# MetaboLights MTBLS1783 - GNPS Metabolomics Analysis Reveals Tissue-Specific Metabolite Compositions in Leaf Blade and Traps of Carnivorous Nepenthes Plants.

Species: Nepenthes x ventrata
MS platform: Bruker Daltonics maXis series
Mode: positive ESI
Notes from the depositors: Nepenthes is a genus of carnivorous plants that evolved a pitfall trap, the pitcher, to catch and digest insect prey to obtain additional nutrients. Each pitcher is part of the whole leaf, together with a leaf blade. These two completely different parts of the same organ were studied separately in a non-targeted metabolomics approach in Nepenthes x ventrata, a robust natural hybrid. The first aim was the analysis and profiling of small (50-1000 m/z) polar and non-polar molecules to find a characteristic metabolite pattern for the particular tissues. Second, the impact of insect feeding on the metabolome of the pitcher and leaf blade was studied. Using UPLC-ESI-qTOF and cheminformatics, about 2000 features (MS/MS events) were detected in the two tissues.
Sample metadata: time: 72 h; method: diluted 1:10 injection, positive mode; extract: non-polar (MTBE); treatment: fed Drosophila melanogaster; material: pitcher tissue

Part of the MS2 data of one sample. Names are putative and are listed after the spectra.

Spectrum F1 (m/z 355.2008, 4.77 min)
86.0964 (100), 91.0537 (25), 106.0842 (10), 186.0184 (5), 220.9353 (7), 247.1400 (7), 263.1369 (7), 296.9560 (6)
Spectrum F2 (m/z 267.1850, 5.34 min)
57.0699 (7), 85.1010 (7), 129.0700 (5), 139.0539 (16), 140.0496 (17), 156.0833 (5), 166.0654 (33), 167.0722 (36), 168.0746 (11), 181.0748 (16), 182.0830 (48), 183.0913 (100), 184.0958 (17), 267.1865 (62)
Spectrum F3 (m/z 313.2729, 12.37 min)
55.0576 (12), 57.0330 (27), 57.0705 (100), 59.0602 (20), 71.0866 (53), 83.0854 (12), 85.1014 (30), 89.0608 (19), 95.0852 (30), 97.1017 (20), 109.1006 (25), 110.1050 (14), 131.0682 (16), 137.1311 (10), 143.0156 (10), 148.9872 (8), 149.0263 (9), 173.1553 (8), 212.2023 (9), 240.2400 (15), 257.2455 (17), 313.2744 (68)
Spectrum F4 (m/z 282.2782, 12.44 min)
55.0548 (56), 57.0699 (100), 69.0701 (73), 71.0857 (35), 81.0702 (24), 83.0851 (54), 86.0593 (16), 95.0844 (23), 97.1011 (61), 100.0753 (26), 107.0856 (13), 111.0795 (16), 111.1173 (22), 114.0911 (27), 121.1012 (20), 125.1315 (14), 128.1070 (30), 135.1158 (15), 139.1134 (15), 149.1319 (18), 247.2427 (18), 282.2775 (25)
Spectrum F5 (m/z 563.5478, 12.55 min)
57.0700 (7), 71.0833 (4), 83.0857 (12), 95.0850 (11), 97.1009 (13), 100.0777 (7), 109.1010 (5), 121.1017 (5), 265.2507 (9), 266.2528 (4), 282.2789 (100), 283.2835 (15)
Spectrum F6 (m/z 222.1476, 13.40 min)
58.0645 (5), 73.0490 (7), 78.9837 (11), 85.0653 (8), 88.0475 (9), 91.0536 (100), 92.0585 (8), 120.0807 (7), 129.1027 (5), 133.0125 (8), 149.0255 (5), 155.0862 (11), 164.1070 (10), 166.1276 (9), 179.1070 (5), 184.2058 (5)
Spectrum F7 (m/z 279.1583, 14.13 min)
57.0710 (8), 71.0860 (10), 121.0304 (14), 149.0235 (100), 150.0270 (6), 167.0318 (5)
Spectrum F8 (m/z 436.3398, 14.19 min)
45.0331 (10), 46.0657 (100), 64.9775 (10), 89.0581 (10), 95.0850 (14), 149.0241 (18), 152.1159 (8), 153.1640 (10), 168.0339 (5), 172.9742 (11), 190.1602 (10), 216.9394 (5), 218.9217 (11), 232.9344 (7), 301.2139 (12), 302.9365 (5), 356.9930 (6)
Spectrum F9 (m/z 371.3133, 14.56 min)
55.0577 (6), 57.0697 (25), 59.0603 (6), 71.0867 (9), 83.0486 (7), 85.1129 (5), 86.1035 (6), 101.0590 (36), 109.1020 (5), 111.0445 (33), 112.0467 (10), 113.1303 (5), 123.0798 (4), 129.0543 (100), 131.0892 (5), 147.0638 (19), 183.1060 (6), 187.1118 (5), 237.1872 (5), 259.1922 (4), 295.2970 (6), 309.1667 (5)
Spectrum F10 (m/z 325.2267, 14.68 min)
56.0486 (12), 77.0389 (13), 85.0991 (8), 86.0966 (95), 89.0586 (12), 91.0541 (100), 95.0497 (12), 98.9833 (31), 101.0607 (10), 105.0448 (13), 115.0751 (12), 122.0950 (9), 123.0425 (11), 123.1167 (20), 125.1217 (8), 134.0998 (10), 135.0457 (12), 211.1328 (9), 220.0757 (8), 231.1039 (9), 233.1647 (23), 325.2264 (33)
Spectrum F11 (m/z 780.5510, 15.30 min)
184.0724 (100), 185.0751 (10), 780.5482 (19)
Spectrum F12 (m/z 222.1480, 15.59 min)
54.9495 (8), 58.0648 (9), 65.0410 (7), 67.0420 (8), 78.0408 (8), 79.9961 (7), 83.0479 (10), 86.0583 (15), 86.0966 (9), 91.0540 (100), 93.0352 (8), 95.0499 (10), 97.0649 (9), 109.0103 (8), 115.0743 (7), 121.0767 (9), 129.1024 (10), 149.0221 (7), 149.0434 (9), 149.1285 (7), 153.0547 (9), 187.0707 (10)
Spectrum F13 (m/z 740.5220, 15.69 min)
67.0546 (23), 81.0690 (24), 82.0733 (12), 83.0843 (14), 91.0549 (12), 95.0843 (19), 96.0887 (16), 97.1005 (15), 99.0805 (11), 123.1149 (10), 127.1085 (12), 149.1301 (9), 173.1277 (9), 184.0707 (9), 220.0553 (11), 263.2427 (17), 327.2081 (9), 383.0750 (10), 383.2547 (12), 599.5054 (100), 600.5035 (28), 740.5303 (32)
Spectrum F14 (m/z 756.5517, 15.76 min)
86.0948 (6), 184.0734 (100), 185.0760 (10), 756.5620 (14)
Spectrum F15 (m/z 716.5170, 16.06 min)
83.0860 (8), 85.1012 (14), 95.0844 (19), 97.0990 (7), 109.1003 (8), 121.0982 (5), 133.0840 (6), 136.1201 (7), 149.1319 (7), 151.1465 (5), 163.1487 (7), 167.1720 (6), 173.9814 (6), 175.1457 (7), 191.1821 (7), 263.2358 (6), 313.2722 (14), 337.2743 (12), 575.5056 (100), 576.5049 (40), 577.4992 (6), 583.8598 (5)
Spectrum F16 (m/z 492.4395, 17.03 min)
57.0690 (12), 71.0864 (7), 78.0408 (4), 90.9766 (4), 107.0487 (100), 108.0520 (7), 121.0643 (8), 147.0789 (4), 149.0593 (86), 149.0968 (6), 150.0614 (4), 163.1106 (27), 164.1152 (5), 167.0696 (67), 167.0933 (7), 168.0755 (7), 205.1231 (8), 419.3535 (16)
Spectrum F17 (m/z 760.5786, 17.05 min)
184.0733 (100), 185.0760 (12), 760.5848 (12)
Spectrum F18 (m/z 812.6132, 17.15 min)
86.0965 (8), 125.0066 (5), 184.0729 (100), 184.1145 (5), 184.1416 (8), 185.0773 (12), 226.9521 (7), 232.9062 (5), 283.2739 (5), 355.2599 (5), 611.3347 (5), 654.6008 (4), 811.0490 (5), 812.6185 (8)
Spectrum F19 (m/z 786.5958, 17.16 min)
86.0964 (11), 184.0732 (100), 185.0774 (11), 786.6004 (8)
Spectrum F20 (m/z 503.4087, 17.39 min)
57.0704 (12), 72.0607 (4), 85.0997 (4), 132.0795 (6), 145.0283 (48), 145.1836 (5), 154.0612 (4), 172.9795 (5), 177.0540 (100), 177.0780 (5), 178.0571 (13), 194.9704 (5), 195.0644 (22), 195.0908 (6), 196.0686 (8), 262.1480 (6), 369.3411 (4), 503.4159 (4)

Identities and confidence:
F1 (355.2008): Composition C21H27N2O3+; not identified further.
Peak formulas, by exact mass: m/z 86.0964 C5H12N+; m/z 91.0537 C7H7+; m/z 263.1369 C14H19N2O3+ loss of C7H8
F2 (267.1850): Likely formula C18H22N2 ([M+H]+, ion C18H23N2+).
Peak formulas, by exact mass: m/z 57.0699 C4H9+; m/z 85.1010 C6H13+; m/z 129.0700 C10H9+; m/z 139.0539 C11H7+; m/z 140.0496 C10H6N+; m/z 166.0654 C12H8N+; m/z 167.0722 C12H9N+•; m/z 181.0748 C12H9N2+ loss of C6H14; m/z 182.0830 C12H10N2+•; m/z 183.0913 C12H11N2+ loss of C6H12; m/z 267.1865 C18H23N2+ precursor
F3 (313.2729): Composition C19H37O3+; not identified further.
Peak formulas, by exact mass: m/z 57.0330 C3H5O+; m/z 57.0705 C4H9+; m/z 71.0866 C5H11+; m/z 83.0854 C6H11+; m/z 85.1014 C6H13+; m/z 95.0852 C7H11+; m/z 97.1017 C7H13+; m/z 109.1006 C8H13+; m/z 137.1311 C10H17+; m/z 257.2455 C16H33O2+ loss of C3H4O; m/z 313.2744 C19H37O3+ precursor
F4 (282.2782): Composition C18H36NO+; not identified further. May be an in-source fragment.
Peak formulas, by exact mass: m/z 55.0548 C4H7+; m/z 57.0699 C4H9+; m/z 69.0701 C5H9+; m/z 71.0857 C5H11+; m/z 81.0702 C6H9+; m/z 83.0851 C6H11+; m/z 86.0593 C4H8NO+; m/z 95.0844 C7H11+; m/z 97.1011 C7H13+; m/z 100.0753 C5H10NO+; m/z 107.0856 C8H11+; m/z 111.0795 C7H11O+; m/z 111.1173 C8H15+; m/z 114.0911 C6H12NO+; m/z 121.1012 C9H13+; m/z 125.1315 C9H17+; m/z 128.1070 C7H14NO+; m/z 135.1158 C10H15+; m/z 149.1319 C11H17+; m/z 247.2427 C18H31+ loss of H2O + NH3; m/z 282.2775 C18H36NO+ precursor
F5 (563.5478): Composition C36H71N2O2+; not identified further. Class: Fatty Acyls.
Peak formulas, by exact mass: m/z 57.0700 C4H9+; m/z 83.0857 C6H11+; m/z 95.0850 C7H11+; m/z 97.1009 C7H13+; m/z 109.1010 C8H13+; m/z 121.1017 C9H13+; m/z 265.2507 C18H33O+; m/z 282.2789 C18H36NO+
F6 (222.1476): Composition C13H20NO2+; not identified further.
Peak formulas, by exact mass: m/z 58.0645 C3H8N+; m/z 85.0653 C5H9O+; m/z 91.0536 C7H7+; m/z 120.0807 C8H10N+; m/z 155.0862 C12H11+ loss of CH9NO2; m/z 164.1070 C10H14NO+ loss of C3H6O; m/z 179.1070 C11H15O2+ loss of C2H5N
F7 (279.1583): Likely formula C16H22O4 ([M+H]+, ion C16H23O4+). Class: Benzene and substituted derivatives.
Peak formulas, by exact mass: m/z 71.0860 C5H11+; m/z 149.0235 C8H5O3+
F8 (436.3398): Composition C26H46NO4+; not identified further.
Peak formulas, by exact mass: m/z 45.0331 C2H5O+; m/z 95.0850 C7H11+; m/z 149.0241 C8H5O3+; m/z 153.1640 C11H21+
F9 (371.3133): Composition C22H43O4+; not identified further.
Peak formulas, by exact mass: m/z 57.0697 C4H9+; m/z 83.0486 C5H7O+; m/z 101.0590 C5H9O2+; m/z 109.1020 C8H13+; m/z 111.0445 C6H7O2+; m/z 123.0798 C8H11O+; m/z 129.0543 C6H9O3+; m/z 147.0638 C6H11O4+; m/z 295.2970 C20H39O+ loss of C2H4O3
F10 (325.2267): Composition C21H29N2O+; not identified further.
Peak formulas, by exact mass: m/z 56.0486 C3H6N+; m/z 77.0389 C6H5+; m/z 86.0966 C5H12N+; m/z 91.0541 C7H7+; m/z 95.0497 C6H7O+; m/z 105.0448 C6H5N2+; m/z 122.0950 C8H12N+; m/z 123.1167 C9H15+; m/z 233.1647 C14H21N2O+ loss of C7H8; m/z 325.2264 C21H29N2O+ precursor
F11 (780.5510): phosphatidylcholine; PC 36:5; C44H78NO8P; [M+H]+. Sum composition; the individual chains are not resolved.
Peak formulas, by exact mass: m/z 184.0724 C5H15NO4P+; m/z 780.5482 C44H79NO8P+ precursor
F12 (222.1480): Composition C13H20NO2+; not identified further.
Peak formulas, by exact mass: m/z 58.0648 C3H8N+; m/z 83.0479 C5H7O+; m/z 86.0966 C5H12N+; m/z 91.0540 C7H7+; m/z 95.0499 C6H7O+; m/z 97.0649 C6H9O+; m/z 115.0743 C6H11O2+
F13 (740.5220): Composition C41H75NO8P+; not identified further.
Peak formulas, by exact mass: m/z 67.0546 C5H7+; m/z 81.0690 C6H9+; m/z 83.0843 C6H11+; m/z 91.0549 C7H7+; m/z 95.0843 C7H11+; m/z 97.1005 C7H13+; m/z 99.0805 C6H11O+; m/z 599.5054 C39H67O4+
F14 (756.5517): Lipid: PC 34:3 (C42H78NO8P, [M+H]+).
Peak formulas, by exact mass: m/z 184.0734 C5H15NO4P+
F15 (716.5170): PE 34:2, C39H74NO8P, [M+H]+; phosphatidylethanolamine by its class-specific fragments. Sum composition; the individual chains are not resolved.
Peak formulas, by exact mass: m/z 83.0860 C6H11+; m/z 85.1012 C6H13+; m/z 95.0844 C7H11+; m/z 109.1003 C8H13+; m/z 149.1319 C11H17+; m/z 151.1465 C11H19+; m/z 163.1487 C12H19+; m/z 263.2358 C18H31O+; m/z 313.2722 C19H37O3+; m/z 337.2743 C21H37O3+; m/z 575.5056 C37H67O4+
F16 (492.4395): Composition C31H58NO3+; not identified further.
Peak formulas, by exact mass: m/z 57.0690 C4H9+; m/z 71.0864 C5H11+; m/z 107.0487 C7H7O+; m/z 121.0643 C8H9O+; m/z 147.0789 C10H11O+; m/z 149.0593 C9H9O2+; m/z 149.0968 C10H13O+; m/z 163.1106 C11H15O+; m/z 167.0696 C9H11O3+; m/z 205.1231 C13H17O2+; m/z 419.3535 C27H47O3+ loss of C4H11N
F17 (760.5786): [M+H]+ of PC 34:1, C42H82NO8P (rule-based lipid annotation). Only the total of carbons and double bonds is known.
Peak formulas, by exact mass: m/z 184.0733 C5H15NO4P+; m/z 760.5848 C42H83NO8P+ precursor
F18 (812.6132): PC 38:3, C46H86NO8P, [M+H]+; phosphatidylcholine by its class-specific fragments. Only the total of carbons and double bonds is known.
Peak formulas, by exact mass: m/z 86.0965 C5H12N+; m/z 184.0729 C5H15NO4P+; m/z 654.6008 C40H80NO5+; m/z 812.6185 C46H87NO8P+ precursor
F19 (786.5958): PC 36:2, C44H84NO8P, [M+H]+; phosphatidylcholine by its class-specific fragments. Sum composition; the individual chains are not resolved.
Peak formulas, by exact mass: m/z 86.0964 C5H12N+; m/z 184.0732 C5H15NO4P+; m/z 786.6004 C44H85NO8P+ precursor
F20 (503.4087): Composition C32H55O4+; not identified further. Class: Cinnamic acids and derivatives.
Peak formulas, by exact mass: m/z 57.0704 C4H9+; m/z 85.0997 C6H13+; m/z 145.0283 C9H5O2+; m/z 177.0540 C10H9O3+; m/z 195.0644 C10H11O4+
